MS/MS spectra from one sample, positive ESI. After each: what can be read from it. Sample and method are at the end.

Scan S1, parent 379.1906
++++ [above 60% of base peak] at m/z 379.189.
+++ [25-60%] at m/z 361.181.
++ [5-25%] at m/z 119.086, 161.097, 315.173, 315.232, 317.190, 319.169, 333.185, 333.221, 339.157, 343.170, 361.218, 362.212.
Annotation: The ion is C24H27O4+. Confidence 0.97. Elutes at 249 s.
Peak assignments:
- 119.086 C9H11+
- 161.097 C11H13O+
- 315.173 C23H23O+ loss of CH2O2 + H2O
- 317.190 C23H25O+ loss of CH2O3
- 319.169 C22H23O2+ loss of C2H4O2
- 333.185 C23H25O2+ loss of CH2O2
- 339.157 C21H23O4+ loss of C3H4
- 343.170 C24H23O2+ loss of 2 H2O
- 361.181 C24H25O3+ loss of H2O
- 379.189 C24H27O4+ precursor

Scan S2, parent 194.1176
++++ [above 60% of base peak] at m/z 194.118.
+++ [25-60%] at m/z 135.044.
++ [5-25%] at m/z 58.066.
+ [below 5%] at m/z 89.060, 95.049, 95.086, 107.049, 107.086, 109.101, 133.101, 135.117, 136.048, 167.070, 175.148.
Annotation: The ion is C11H16NO2+. Confidence 1.00. Elutes at 251 s.
Peak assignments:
- 58.066 C3H8N+ loss of C8H8O2
- 95.049 C6H7O+ loss of C5H9NO
- 107.049 C7H7O+ loss of C4H9NO
- 107.086 C8H11+ loss of C3H5NO2
- 109.101 C8H13+ loss of C3H3NO2
- 135.044 C8H7O2+ loss of C3H9N
- 194.118 C11H16NO2+ precursor
Ranked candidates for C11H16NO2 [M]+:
- (4-carboxyphenyl)methyl-trimethylazanium, C[N+](C)(C)Cc1ccc(C(=O)O)cc1, p=0.30
- other, p=0.70

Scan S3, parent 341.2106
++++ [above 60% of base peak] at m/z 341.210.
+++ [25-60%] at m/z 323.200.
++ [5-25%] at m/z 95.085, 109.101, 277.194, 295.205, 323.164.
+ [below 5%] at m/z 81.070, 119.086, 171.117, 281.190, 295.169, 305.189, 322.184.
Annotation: The ion is C22H29O3+. Confidence 0.94. Elutes at 258 s.
Peak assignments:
- 81.070 C6H9+
- 95.085 C7H11+
- 109.101 C8H13+
- 119.086 C9H11+
- 171.117 C13H15+ loss of C9H14O3
- 277.194 C21H25+ loss of CH2O2 + H2O
- 281.190 C20H25O+ loss of C2H4O2
- 295.169 C20H23O2+ loss of C2H6O
- 295.205 C21H27O+ loss of CH2O2
- 305.189 C22H25O+ loss of 2 H2O
- 323.200 C22H27O2+ loss of H2O
- 341.210 C22H29O3+ precursor

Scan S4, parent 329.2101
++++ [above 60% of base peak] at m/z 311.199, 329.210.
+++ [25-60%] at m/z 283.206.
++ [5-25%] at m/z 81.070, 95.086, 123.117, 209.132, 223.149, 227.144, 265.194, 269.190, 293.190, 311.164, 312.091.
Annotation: The ion is C21H29O3+. Confidence 0.99. Elutes at 263 s.
Peak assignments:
- 81.070 C6H9+
- 95.086 C7H11+
- 123.117 C9H15+
- 209.132 C16H17+ loss of C5H12O3
- 223.149 C17H19+ loss of C4H10O3
- 227.144 C16H19O+ loss of C5H10O2
- 265.194 C20H25+ loss of CH2O2 + H2O
- 269.190 C19H25O+ loss of C2H4O2
- 283.206 C20H27O+ loss of CH2O2
- 293.190 C21H25O+ loss of 2 H2O
- 311.199 C21H27O2+ loss of H2O
- 329.210 C21H29O3+ precursor

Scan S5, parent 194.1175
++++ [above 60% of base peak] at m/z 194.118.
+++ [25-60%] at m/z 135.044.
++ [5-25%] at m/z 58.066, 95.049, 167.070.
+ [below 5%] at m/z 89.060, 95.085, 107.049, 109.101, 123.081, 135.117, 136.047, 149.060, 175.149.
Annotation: The ion is C11H16NO2+. Confidence 0.97. Elutes at 240 s.
Peak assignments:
- 58.066 C3H8N+ loss of C8H8O2
- 95.049 C6H7O+ loss of C5H9NO
- 95.085 C7H11+ loss of C4H5NO2
- 107.049 C7H7O+ loss of C4H9NO
- 109.101 C8H13+ loss of C3H3NO2
- 123.081 C8H11O+ loss of C3H5NO
- 135.044 C8H7O2+ loss of C3H9N
- 135.117 C10H15+ loss of CHNO2
- 149.060 C9H9O2+ loss of C2H7N
- 194.118 C11H16NO2+ precursor

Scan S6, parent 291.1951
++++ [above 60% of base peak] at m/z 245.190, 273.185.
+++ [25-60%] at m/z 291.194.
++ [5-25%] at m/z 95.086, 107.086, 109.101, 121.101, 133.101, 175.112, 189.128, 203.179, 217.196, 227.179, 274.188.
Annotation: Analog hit: Terrecyclic Acid | C=C1C(=O)CC2C3CCC(C(=O)O)C12CC3(C)C | [M+H]+ | delta +42.0470 | +C3H6. Formula C18H26O3, [M+H]+. The formula is firmer than the structure. Elutes at 240 s.
Peak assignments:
- 95.086 C7H11+ loss of C11H16O3
- 107.086 C8H11+ loss of C10H16O3
- 121.101 C9H13+ loss of C9H14O3
- 133.101 C10H13+ loss of C8H14O3
- 175.112 C12H15O+ loss of C6H12O2
- 189.128 C13H17O+ loss of C5H10O2
- 203.179 C15H23+ loss of C3H4O3
- 217.196 C16H25+ loss of C2H2O3
- 227.179 C17H23+ loss of CH2O2 + H2O
- 245.190 C17H25O+ loss of CH2O2
- 273.185 C18H25O2+ loss of H2O
- 291.194 C18H27O3+ precursor

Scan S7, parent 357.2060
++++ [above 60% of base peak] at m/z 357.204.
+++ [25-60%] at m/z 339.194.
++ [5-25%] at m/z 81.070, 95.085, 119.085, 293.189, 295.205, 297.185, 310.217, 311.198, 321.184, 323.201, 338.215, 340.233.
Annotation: The ion is C22H29O4+. Confidence 0.98. Elutes at 244 s.
Peak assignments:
- 81.070 C6H9+
- 95.085 C7H11+
- 119.085 C9H11+
- 293.189 C21H25O+ loss of CH2O2 + H2O
- 295.205 C21H27O+ loss of CH2O3
- 297.185 C20H25O2+ loss of C2H4O2
- 321.184 C22H25O2+ loss of 2 H2O
- 339.194 C22H27O3+ loss of H2O
- 357.204 C22H29O4+ precursor

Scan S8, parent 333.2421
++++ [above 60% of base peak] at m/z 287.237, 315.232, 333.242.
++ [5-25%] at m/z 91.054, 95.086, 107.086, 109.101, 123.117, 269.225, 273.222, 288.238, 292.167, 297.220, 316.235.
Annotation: The ion is C21H33O3+. Confidence 1.00. Elutes at 265 s.
Peak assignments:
- 91.054 C7H7+
- 95.086 C7H11+
- 107.086 C8H11+
- 109.101 C8H13+
- 123.117 C9H15+
- 269.225 C20H29+ loss of CH2O2 + H2O
- 273.222 C19H29O+ loss of C2H4O2
- 287.237 C20H31O+ loss of CH2O2
- 297.220 C21H29O+ loss of 2 H2O
- 315.232 C21H31O2+ loss of H2O
- 333.242 C21H33O3+ precursor

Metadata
Source given for the study: environmental samples
Acquired on: Q Exactive
Preparation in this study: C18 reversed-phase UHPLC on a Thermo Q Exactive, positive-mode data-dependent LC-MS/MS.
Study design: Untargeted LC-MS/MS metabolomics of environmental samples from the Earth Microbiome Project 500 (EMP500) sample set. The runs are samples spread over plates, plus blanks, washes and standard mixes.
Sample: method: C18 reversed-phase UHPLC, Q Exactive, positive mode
Project: EMP 500 Metabolomics
